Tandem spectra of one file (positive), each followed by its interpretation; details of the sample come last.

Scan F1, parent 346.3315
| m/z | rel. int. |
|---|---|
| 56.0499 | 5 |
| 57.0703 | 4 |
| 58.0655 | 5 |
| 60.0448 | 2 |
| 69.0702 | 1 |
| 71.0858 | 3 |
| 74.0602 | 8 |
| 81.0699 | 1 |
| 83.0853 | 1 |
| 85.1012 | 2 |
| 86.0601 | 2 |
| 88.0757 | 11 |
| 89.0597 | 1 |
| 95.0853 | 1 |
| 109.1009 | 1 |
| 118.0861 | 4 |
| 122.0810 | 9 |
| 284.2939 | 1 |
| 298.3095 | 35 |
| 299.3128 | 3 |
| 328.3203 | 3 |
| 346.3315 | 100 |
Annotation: The ion is C20H44NO3+. Likely class: Organonitrogen compounds. RT = 7.1 min.
Peaks:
56.0499 = C3H6N+
57.0703 = C4H9+
58.0655 = C3H8N+
60.0448 = C2H6NO+
71.0858 = C5H11+
74.0602 = C3H8NO+
85.1012 = C6H13+
86.0601 = C4H8NO+
88.0757 = C4H10NO+
118.0861 = C5H12NO2+
122.0810 = C4H12NO3+
298.3095 = C19H40NO+ (loss of CH4O2)
328.3203 = C20H42NO2+ (loss of H2O)
346.3315 = C20H44NO3+ (precursor)

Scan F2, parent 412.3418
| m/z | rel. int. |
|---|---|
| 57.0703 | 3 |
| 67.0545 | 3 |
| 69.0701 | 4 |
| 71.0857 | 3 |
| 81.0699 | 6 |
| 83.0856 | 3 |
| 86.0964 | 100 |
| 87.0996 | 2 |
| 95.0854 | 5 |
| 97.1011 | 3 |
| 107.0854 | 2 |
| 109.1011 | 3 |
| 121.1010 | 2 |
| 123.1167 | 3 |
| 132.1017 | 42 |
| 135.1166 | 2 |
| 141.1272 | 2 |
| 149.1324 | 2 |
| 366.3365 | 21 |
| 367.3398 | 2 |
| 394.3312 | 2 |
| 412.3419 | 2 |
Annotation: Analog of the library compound (CCCCCCCCCCCCCCC(=O)NC(CC(C)C)C(=O)O); mass difference +56.0262, +C3H4O. That gives C24H45NO4 ([M+H]+). RT = 7.1 min.
Peaks:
57.0703 = C4H9+
67.0545 = C5H7+
69.0701 = C5H9+
71.0857 = C5H11+
81.0699 = C6H9+
83.0856 = C6H11+
86.0964 = C5H12N+
95.0854 = C7H11+
97.1011 = C7H13+
107.0854 = C8H11+
109.1011 = C8H13+
121.1010 = C9H13+
123.1167 = C9H15+
132.1017 = C6H14NO2+
135.1166 = C10H15+
141.1272 = C9H17O+
149.1324 = C11H17+
366.3365 = C23H44NO2+ (loss of CH2O2)
412.3419 = C24H46NO4+ (precursor)

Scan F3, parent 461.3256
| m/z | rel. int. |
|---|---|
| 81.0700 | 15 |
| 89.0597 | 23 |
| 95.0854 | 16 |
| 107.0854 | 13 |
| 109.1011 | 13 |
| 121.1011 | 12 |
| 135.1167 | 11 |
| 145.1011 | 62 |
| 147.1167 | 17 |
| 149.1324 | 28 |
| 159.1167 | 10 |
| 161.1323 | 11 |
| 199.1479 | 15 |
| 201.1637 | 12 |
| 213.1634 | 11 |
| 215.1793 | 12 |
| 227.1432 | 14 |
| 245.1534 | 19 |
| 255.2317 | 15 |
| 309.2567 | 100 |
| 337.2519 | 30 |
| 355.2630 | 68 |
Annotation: C28H45O5+; most likely C28H44O5 as [M+H]+. No structure assigned. RT = 7.1 min.
Peaks:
81.0700 = C6H9+
95.0854 = C7H11+
107.0854 = C8H11+
109.1011 = C8H13+
121.1011 = C9H13+
135.1167 = C10H15+
145.1011 = C11H13+
147.1167 = C11H15+
149.1324 = C11H17+
159.1167 = C12H15+
161.1323 = C12H17+
199.1479 = C15H19+
201.1637 = C15H21+
213.1634 = C16H21+
215.1793 = C16H23+
227.1432 = C16H19O+
245.1534 = C16H21O2+
255.2317 = C16H31O2+
309.2567 = C23H33+
355.2630 = C24H35O2+
Candidates, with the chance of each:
0.12 CC(CCC(=O)OCCOCCO)C1CCC2C3CCC4CC(O)CCC4(C)C3CC(=O)C12C as [M+H-H2O]+ (in silico)
0.10 CCOC(=O)C1CCC2(C)C(CCC3C2CC(=O)C2(C)C(C(C)CCC(=O)OC)CCC32)C1 as [M+H]+
0.09 CC(CCC(=O)OCC=CCO)C1CCC2C3CCC4CC(O)CCC4(C)C3CC(=O)C12C as [M+H]+
0.03 CCOC(=O)CCC(C)C1CCC2C3CCC4CC(OC(C)=O)CCC4(C)C3CC(=O)C12C as [M+H]+
0.66 other

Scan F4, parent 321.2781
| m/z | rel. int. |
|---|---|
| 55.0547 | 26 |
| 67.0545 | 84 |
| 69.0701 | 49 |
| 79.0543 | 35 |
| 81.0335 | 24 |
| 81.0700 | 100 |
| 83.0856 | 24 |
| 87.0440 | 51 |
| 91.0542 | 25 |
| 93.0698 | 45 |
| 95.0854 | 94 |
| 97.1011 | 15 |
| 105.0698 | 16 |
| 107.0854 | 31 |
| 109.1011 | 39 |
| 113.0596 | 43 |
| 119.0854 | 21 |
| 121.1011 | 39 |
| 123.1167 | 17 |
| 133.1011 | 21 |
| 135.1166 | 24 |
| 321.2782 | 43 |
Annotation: The ion is C21H37O2+. RT = 7.2 min.
Peaks:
55.0547 = C4H7+
67.0545 = C5H7+
69.0701 = C5H9+
79.0543 = C6H7+
81.0335 = C5H5O+
81.0700 = C6H9+
83.0856 = C6H11+
87.0440 = C4H7O2+
91.0542 = C7H7+
93.0698 = C7H9+
95.0854 = C7H11+
97.1011 = C7H13+
105.0698 = C8H9+
107.0854 = C8H11+
109.1011 = C8H13+
113.0596 = C6H9O2+
119.0854 = C9H11+
121.1011 = C9H13+
123.1167 = C9H15+
135.1166 = C10H15+
321.2782 = C21H37O2+ (precursor)

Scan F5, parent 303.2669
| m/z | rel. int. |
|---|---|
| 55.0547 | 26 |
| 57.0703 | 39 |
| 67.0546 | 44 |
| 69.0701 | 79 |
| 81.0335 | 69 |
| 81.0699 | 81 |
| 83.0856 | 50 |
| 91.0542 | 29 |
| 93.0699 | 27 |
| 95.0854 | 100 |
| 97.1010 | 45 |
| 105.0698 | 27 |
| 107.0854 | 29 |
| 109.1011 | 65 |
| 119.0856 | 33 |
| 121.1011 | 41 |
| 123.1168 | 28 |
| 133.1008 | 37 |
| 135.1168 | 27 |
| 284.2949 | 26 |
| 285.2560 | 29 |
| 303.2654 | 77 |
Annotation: No confident match or formula. RT = 7.2 min

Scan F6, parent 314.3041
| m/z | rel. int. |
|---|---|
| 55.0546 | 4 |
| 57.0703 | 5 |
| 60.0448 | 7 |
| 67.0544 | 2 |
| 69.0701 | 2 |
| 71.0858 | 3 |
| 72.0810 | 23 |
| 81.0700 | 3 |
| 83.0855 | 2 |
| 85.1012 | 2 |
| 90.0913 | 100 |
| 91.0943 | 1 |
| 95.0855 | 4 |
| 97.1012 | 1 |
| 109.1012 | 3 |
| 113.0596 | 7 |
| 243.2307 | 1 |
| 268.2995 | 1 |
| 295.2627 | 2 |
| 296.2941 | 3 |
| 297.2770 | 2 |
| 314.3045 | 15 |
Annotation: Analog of Pentadecanoyl Ethanolamide (CCCCCCCCCCCCCCC(=O)NCCO); mass difference +28.0313, +C2H4. That gives C19H39NO2 ([M+H]+). Reads as C2H4 more (chain two carbons longer, or two methyls). The link is tentative. RT = 7.2 min.
Peaks:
57.0703 = C4H9+
67.0544 = C5H7+
69.0701 = C5H9+
71.0858 = C5H11+
81.0700 = C6H9+
83.0855 = C6H11+
85.1012 = C6H13+
90.0913 = C4H12NO+
95.0855 = C7H11+
97.1012 = C7H13+
109.1012 = C8H13+
296.2941 = C19H38NO+ (loss of H2O)
297.2770 = C19H37O2+ (loss of NH3)
314.3045 = C19H40NO2+ (precursor)

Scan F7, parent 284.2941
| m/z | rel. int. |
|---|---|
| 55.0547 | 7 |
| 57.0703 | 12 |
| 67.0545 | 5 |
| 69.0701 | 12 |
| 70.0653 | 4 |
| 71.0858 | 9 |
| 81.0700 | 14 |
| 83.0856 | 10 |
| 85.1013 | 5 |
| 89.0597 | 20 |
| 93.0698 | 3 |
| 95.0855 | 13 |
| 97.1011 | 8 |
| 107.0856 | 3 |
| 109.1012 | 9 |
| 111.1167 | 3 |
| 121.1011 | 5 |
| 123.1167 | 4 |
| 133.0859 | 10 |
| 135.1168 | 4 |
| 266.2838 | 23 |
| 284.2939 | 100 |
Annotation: The ion is C18H38NO+. RT = 7.4 min.
Peaks:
55.0547 = C4H7+
57.0703 = C4H9+
67.0545 = C5H7+
69.0701 = C5H9+
70.0653 = C4H8N+
71.0858 = C5H11+
81.0700 = C6H9+
83.0856 = C6H11+
85.1013 = C6H13+
93.0698 = C7H9+
95.0855 = C7H11+
97.1011 = C7H13+
107.0856 = C8H11+
109.1012 = C8H13+
111.1167 = C8H15+
121.1011 = C9H13+
123.1167 = C9H15+
135.1168 = C10H15+
266.2838 = C18H36N+ (loss of H2O)
284.2939 = C18H38NO+ (precursor)
Candidates, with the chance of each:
0.05 1-aminooctadec-1-en-2-ol, CCCCCCCCCCCCCCCCC(O)=CN as [M+H]+
0.05 octadec-8-en-2-one, CCCCCCCCCC=CCCCCCC(C)=O as [M+NH4]+
0.04 2-aminooctadec-3-en-1-ol, CCCCCCCCCCCCCCC=CC(N)CO as [M+H]+
0.86 other

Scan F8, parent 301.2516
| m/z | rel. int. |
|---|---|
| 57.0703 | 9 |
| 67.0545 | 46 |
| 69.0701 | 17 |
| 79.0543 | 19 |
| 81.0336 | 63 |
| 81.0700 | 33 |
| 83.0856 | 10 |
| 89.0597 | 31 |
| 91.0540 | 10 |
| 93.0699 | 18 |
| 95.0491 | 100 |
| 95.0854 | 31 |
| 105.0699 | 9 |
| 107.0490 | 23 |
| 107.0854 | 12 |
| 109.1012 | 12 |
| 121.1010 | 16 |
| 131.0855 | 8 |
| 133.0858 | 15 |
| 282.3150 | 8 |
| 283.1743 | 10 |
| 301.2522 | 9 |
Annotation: The ion is C21H33O+. RT = 7.5 min.
Peaks:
57.0703 = C4H9+
67.0545 = C5H7+
69.0701 = C5H9+
79.0543 = C6H7+
81.0336 = C5H5O+
81.0700 = C6H9+
83.0856 = C6H11+
91.0540 = C7H7+
93.0699 = C7H9+
95.0491 = C6H7O+
95.0854 = C7H11+
105.0699 = C8H9+
107.0490 = C7H7O+
107.0854 = C8H11+
109.1012 = C8H13+
121.1010 = C9H13+
131.0855 = C10H11+
301.2522 = C21H33O+ (precursor)
Candidates, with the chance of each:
0.44 2-[(1E,8Z,11Z)-heptadeca-1,8,11-trienyl]furan, CCCCCC=CCC=CCCCCCC=Cc1ccco1 as [M+H]+
0.09 1,4-Epoxy-16-hydroxyheneicos-1,3,12,14-tetraene, CCCCCC(O)C=CC=CCCCCCCCc1ccco1 as [M+H-H2O]+
0.47 other

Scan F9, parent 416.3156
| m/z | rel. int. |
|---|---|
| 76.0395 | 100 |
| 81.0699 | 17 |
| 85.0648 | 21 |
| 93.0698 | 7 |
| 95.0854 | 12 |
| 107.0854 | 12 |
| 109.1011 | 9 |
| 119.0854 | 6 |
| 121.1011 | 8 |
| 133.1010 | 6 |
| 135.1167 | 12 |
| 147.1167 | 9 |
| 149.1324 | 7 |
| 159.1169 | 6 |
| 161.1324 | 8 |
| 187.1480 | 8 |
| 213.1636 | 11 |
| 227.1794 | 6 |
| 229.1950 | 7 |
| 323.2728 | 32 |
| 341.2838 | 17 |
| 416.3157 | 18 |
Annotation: The ion is C26H42NO3+. Likely class: Steroids and steroid derivatives. RT = 7.6 min.
Peaks:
76.0395 = C2H6NO2+
81.0699 = C6H9+
85.0648 = C5H9O+
93.0698 = C7H9+
95.0854 = C7H11+
107.0854 = C8H11+
109.1011 = C8H13+
119.0854 = C9H11+
121.1011 = C9H13+
135.1167 = C10H15+
147.1167 = C11H15+
149.1324 = C11H17+
159.1169 = C12H15+
161.1324 = C12H17+
187.1480 = C14H19+
213.1636 = C16H21+
227.1794 = C17H23+
229.1950 = C17H25+
323.2728 = C24H35+ (loss of C2H7NO3)
341.2838 = C24H37O+ (loss of C2H5NO2)
416.3157 = C26H42NO3+ (precursor)

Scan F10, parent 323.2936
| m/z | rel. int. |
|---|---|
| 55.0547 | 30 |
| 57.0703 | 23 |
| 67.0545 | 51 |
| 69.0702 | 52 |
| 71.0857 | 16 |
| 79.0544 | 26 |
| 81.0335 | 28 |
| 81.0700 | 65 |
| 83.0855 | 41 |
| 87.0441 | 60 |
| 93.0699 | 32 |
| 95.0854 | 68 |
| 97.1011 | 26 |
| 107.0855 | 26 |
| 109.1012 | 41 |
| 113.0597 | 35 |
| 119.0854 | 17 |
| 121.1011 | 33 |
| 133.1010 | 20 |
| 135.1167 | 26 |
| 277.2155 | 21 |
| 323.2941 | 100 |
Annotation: The ion is C21H39O2+. Likely class: Fatty Acyls. RT = 7.7 min.
Peaks:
55.0547 = C4H7+
57.0703 = C4H9+
67.0545 = C5H7+
69.0702 = C5H9+
71.0857 = C5H11+
79.0544 = C6H7+
81.0335 = C5H5O+
81.0700 = C6H9+
83.0855 = C6H11+
87.0441 = C4H7O2+
93.0699 = C7H9+
95.0854 = C7H11+
97.1011 = C7H13+
107.0855 = C8H11+
109.1012 = C8H13+
113.0597 = C6H9O2+
119.0854 = C9H11+
121.1011 = C9H13+
135.1167 = C10H15+
323.2941 = C21H39O2+ (precursor)

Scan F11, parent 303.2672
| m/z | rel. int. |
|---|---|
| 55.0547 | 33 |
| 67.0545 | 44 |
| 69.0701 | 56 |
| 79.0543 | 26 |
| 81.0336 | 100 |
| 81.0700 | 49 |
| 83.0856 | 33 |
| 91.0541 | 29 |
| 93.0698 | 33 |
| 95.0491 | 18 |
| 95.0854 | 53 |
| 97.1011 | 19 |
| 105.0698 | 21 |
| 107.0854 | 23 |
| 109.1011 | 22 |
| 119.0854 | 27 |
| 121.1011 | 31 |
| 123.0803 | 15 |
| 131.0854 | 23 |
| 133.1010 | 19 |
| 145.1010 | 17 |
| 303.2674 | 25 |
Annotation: The ion is C21H35O+. RT = 7.7 min.
Peaks:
55.0547 = C4H7+
67.0545 = C5H7+
69.0701 = C5H9+
79.0543 = C6H7+
81.0336 = C5H5O+
81.0700 = C6H9+
83.0856 = C6H11+
91.0541 = C7H7+
93.0698 = C7H9+
95.0491 = C6H7O+
95.0854 = C7H11+
97.1011 = C7H13+
105.0698 = C8H9+
107.0854 = C8H11+
109.1011 = C8H13+
119.0854 = C9H11+
121.1011 = C9H13+
123.0803 = C8H11O+
131.0854 = C10H11+
145.1010 = C11H13+
303.2674 = C21H35O+ (precursor)

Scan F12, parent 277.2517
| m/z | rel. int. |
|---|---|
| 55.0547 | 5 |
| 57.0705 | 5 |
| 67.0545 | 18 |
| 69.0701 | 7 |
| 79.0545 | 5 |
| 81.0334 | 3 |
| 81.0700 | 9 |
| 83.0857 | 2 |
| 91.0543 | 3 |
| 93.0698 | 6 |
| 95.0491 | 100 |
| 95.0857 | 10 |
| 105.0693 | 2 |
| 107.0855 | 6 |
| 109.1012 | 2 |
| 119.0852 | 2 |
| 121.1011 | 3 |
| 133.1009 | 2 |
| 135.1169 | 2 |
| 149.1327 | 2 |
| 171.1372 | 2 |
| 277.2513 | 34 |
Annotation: The ion is C19H33O+. RT = 7.9 min.
Peaks:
55.0547 = C4H7+
57.0705 = C4H9+
67.0545 = C5H7+
69.0701 = C5H9+
79.0545 = C6H7+
81.0700 = C6H9+
93.0698 = C7H9+
95.0491 = C6H7O+
95.0857 = C7H11+
107.0855 = C8H11+
277.2513 = C19H33O+ (precursor)
Candidates, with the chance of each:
0.08 1-(furan-2-yl)pentadecan-1-ol, CCCCCCCCCCCCCCC(O)c1ccco1 as [M+H-H2O]+
0.06 2-[(E)-pentadec-1-enyl]furan, CCCCCCCCCCCCCC=Cc1ccco1 as [M+H]+
0.86 other

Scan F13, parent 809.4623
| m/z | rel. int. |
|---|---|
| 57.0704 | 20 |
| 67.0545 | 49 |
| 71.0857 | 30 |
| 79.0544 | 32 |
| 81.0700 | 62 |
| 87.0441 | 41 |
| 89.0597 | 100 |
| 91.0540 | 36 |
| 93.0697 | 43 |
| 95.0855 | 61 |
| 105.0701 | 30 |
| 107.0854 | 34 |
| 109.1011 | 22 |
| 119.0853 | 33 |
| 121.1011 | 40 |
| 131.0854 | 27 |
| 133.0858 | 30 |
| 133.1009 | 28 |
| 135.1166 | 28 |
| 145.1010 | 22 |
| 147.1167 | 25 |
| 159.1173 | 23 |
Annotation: Formula C43H68O14 ([M+H]+), rings plus double bonds: 10. No structure assigned. RT = 7.9 min.
Peaks:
57.0704 = C4H9+
67.0545 = C5H7+
71.0857 = C5H11+
79.0544 = C6H7+
81.0700 = C6H9+
87.0441 = C4H7O2+
89.0597 = C4H9O2+
91.0540 = C7H7+
93.0697 = C7H9+
95.0855 = C7H11+
105.0701 = C8H9+
107.0854 = C8H11+
109.1011 = C8H13+
119.0853 = C9H11+
121.1011 = C9H13+
131.0854 = C10H11+
135.1166 = C10H15+
145.1010 = C11H13+
147.1167 = C11H15+
159.1173 = C12H15+

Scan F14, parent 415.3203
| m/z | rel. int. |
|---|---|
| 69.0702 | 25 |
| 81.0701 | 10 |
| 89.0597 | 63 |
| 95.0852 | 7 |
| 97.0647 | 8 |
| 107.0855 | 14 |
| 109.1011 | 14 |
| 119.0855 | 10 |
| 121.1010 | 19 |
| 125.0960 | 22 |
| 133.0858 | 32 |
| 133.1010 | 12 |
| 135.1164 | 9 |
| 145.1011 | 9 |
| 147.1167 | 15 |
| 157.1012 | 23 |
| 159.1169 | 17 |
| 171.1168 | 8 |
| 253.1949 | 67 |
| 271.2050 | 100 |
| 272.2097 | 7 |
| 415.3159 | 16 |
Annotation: Level 3: C27H42O3 | [M+H]+ | diosgenin or isomer | CC1CCC2(OC1)OC1CC3C4CC=C5CC(O)CCC5(C)C4CCC3(C)C1C2C. RT = 8.1 min.
Peaks:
107.0855 = C8H11+
109.1011 = C8H13+
119.0855 = C9H11+
121.1010 = C9H13+
125.0960 = C8H13O+
135.1164 = C10H15+
145.1011 = C11H13+
147.1167 = C11H15+
157.1012 = C12H13+
159.1169 = C12H15+
171.1168 = C13H15+
253.1949 = C19H25+
271.2050 = C19H27O+
415.3159 = C27H43O3+ (precursor)

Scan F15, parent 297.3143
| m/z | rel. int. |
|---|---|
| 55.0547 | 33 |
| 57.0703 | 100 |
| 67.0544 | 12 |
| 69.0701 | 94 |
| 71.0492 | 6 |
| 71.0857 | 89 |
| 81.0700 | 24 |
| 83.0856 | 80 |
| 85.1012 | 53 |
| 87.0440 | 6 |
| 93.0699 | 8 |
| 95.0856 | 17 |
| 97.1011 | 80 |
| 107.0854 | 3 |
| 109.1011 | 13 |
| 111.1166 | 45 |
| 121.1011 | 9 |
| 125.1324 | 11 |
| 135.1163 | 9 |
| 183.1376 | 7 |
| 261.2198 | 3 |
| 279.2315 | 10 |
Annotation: The ion is C20H41O+. RT = 8.1 min.
Peaks:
55.0547 = C4H7+
57.0703 = C4H9+
67.0544 = C5H7+
69.0701 = C5H9+
71.0492 = C4H7O+
71.0857 = C5H11+
81.0700 = C6H9+
83.0856 = C6H11+
85.1012 = C6H13+
95.0856 = C7H11+
97.1011 = C7H13+
109.1011 = C8H13+
111.1166 = C8H15+
125.1324 = C9H17+
Candidates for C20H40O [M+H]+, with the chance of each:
0.30 phytol, CC(=CCO)CCCC(C)CCCC(C)CCCC(C)C
0.70 other

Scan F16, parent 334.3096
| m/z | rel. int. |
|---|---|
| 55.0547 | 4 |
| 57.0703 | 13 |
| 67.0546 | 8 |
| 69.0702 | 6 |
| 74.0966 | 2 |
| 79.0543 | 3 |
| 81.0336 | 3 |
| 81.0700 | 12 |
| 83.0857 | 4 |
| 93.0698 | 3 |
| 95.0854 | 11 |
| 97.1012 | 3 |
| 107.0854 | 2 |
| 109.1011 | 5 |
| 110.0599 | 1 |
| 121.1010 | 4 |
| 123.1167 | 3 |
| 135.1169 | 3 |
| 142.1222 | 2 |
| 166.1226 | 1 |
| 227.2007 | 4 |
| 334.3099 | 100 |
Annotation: The ion is C22H40NO+. Likely class: Fatty Acyls. RT = 8.2 min.
Peaks:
55.0547 = C4H7+
57.0703 = C4H9+
67.0546 = C5H7+
69.0702 = C5H9+
74.0966 = C4H12N+
79.0543 = C6H7+
81.0336 = C5H5O+
81.0700 = C6H9+
83.0857 = C6H11+
93.0698 = C7H9+
95.0854 = C7H11+
97.1012 = C7H13+
107.0854 = C8H11+
109.1011 = C8H13+
110.0599 = C6H8NO+
121.1010 = C9H13+
123.1167 = C9H15+
135.1169 = C10H15+
142.1222 = C8H16NO+
166.1226 = C10H16NO+
334.3099 = C22H40NO+ (precursor)

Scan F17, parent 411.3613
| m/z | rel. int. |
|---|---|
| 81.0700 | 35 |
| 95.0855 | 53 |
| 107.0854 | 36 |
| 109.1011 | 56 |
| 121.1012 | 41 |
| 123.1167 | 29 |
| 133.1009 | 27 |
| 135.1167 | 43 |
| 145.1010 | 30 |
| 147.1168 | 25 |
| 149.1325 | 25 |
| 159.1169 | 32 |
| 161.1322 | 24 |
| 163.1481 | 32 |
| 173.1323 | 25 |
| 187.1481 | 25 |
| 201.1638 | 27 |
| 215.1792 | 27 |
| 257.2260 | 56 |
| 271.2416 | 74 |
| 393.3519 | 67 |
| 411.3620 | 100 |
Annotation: The ion is C29H47O+. Likely class: Steroids and steroid derivatives. RT = 8.4 min.
Peaks:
81.0700 = C6H9+
95.0855 = C7H11+
107.0854 = C8H11+
109.1011 = C8H13+
121.1012 = C9H13+
123.1167 = C9H15+
135.1167 = C10H15+
145.1010 = C11H13+
147.1168 = C11H15+
149.1325 = C11H17+
159.1169 = C12H15+
161.1322 = C12H17+
163.1481 = C12H19+
173.1323 = C13H17+
187.1481 = C14H19+
201.1638 = C15H21+
215.1792 = C16H23+
257.2260 = C19H29+
271.2416 = C20H31+
393.3519 = C29H45+ (loss of H2O)
411.3620 = C29H47O+ (precursor)
Candidates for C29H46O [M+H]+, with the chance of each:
0.12 4,4-Dimethylcholesta-8,14,24-trienol, CC(C)=CCCC(C)C1CC=C2C3=C(CCC21C)C1(C)CCC(O)C(C)(C)C1CC3
0.88 other

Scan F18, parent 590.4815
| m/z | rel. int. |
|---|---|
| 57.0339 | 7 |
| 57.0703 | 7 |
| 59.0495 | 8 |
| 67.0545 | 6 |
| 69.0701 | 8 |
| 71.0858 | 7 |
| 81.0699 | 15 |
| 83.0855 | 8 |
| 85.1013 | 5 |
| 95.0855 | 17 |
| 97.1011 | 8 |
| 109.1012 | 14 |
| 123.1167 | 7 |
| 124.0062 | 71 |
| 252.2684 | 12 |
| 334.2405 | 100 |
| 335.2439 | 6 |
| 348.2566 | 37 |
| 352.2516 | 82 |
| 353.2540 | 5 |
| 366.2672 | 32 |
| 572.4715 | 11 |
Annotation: [M+H]+ of C33H67NO5S; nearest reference C(CC)CCCCCCCCCCCCC(O)C(CS(=O)(=O)O)NC(=O)CCCCCCCCCCCCCC, or a close isomer. Branching and double-bond position are not determined by this spectrum. RT = 8.5 min.
Peaks:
81.0699 = C6H9+
95.0855 = C7H11+
109.1012 = C8H13+
123.1167 = C9H15+
124.0062 = C2H6NO3S+
252.2684 = C17H34N+
334.2405 = C17H36NO3S+
348.2566 = C18H38NO3S+
352.2516 = C17H38NO4S+
366.2672 = C18H40NO4S+
572.4715 = C33H66NO4S+ (loss of H2O)

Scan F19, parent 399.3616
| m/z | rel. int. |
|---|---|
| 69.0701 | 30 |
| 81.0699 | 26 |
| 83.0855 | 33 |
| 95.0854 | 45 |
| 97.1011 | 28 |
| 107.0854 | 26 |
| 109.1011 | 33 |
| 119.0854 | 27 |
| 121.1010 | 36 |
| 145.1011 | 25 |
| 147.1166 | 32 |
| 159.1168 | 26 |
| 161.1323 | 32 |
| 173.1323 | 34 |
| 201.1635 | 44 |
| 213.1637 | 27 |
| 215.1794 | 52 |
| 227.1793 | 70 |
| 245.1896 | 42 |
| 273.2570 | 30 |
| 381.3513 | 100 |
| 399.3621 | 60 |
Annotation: The ion is C28H47O+. RT = 8.6 min.
Peaks:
69.0701 = C5H9+
81.0699 = C6H9+
83.0855 = C6H11+
95.0854 = C7H11+
97.1011 = C7H13+
107.0854 = C8H11+
109.1011 = C8H13+
119.0854 = C9H11+
121.1010 = C9H13+
145.1011 = C11H13+
147.1166 = C11H15+
159.1168 = C12H15+
161.1323 = C12H17+
173.1323 = C13H17+
201.1635 = C15H21+
213.1637 = C16H21+
215.1794 = C16H23+
227.1793 = C17H23+
245.1896 = C17H25O+
273.2570 = C20H33+
381.3513 = C28H45+ (loss of H2O)
399.3621 = C28H47O+ (precursor)

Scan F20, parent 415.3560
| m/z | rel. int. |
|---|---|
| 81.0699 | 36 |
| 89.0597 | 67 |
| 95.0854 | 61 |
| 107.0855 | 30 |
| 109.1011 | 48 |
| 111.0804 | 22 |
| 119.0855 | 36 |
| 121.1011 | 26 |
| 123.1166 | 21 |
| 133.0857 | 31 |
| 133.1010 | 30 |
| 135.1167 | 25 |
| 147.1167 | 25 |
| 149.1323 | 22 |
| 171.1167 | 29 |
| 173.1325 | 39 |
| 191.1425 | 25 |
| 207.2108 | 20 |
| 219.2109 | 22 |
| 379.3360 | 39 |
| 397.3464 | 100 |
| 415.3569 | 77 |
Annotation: C28H47O2+; most likely C28H46O2 as [M+H]+. No structure assigned. RT = 8.6 min.
Peaks:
81.0699 = C6H9+
95.0854 = C7H11+
107.0855 = C8H11+
109.1011 = C8H13+
111.0804 = C7H11O+
119.0855 = C9H11+
121.1011 = C9H13+
123.1166 = C9H15+
135.1167 = C10H15+
147.1167 = C11H15+
149.1323 = C11H17+
171.1167 = C13H15+
173.1325 = C13H17+
191.1425 = C13H19O+
207.2108 = C15H27+
219.2109 = C16H27+
379.3360 = C28H43+ (loss of 2 H2O)
397.3464 = C28H45O+ (loss of H2O)
415.3569 = C28H47O2+ (precursor)

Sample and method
Organism or sample type: Homo sapiens
Mass spectrometer: Q Exactive
Study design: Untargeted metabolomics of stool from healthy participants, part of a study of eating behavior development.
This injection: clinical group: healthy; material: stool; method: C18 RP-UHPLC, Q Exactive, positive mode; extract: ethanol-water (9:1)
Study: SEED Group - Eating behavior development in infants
